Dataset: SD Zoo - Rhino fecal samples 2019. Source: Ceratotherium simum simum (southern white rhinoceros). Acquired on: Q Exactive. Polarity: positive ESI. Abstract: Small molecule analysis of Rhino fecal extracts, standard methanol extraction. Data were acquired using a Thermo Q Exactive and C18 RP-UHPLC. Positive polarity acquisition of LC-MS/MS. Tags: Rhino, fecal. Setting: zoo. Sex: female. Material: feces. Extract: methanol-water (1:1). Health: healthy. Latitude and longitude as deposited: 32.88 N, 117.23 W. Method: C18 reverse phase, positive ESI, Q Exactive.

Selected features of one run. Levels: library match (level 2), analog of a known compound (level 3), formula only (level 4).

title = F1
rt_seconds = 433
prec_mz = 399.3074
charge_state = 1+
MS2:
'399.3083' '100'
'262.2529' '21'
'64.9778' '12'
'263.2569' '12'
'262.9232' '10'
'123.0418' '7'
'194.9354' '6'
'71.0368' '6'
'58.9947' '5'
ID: Not annotated.

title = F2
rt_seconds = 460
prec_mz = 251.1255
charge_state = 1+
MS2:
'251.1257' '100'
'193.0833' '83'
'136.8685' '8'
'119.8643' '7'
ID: Ion formula C12H20NaO4+; adduct and structure open. (p = 0.93).
Assigned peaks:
  193.0833: C9H14NaO3+ (C3H6O lost)
  251.1257: C12H20NaO4+ (precursor)

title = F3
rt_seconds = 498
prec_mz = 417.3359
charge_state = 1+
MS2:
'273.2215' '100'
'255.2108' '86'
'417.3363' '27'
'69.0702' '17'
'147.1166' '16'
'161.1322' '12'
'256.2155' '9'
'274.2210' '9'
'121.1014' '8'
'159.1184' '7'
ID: Formula C27H44O3, ion [M+H]+. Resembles Tigogenin (CC1CCC2(OC1)OC1CC3C4CCC5CC(O)CCC5(C)C4CCC3(C)C1C2C) but not peak for peak; possibly an isomer. Class: Lipids and lipid-like molecules / Prenol lipids.
Assigned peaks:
  69.0702: C5H9+
  121.1014: C9H13+
  147.1166: C11H15+
  161.1322: C12H17+
  255.2108: C19H27+
  273.2215: C19H29O+
  417.3363: C27H45O3+ (precursor)

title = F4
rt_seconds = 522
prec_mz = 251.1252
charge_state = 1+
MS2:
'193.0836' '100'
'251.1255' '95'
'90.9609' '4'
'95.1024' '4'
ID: Ion formula C12H20NaO4+; adduct and structure open. (p = 0.92).
Assigned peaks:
  193.0836: C9H14NaO3+ (C3H6O lost)
  251.1255: C12H20NaO4+ (precursor)

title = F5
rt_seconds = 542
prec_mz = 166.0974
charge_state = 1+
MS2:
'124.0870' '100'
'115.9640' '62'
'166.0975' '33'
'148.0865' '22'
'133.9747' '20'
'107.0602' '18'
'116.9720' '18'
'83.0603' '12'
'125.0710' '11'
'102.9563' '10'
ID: Likely formula C8H11N3O ([M+H]+, ion C8H12N3O+). (p = 0.94).
Assigned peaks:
  83.0603: C4H7N2+ (C4H5NO lost)
  107.0602: C6H7N2+ (C2H5NO lost)
  124.0870: C6H10N3+ (C2H2O lost)
  125.0710: C6H9N2O+ (C2H3N lost)
  148.0865: C8H10N3+ (H2O lost)
  166.0975: C8H12N3O+ (precursor)
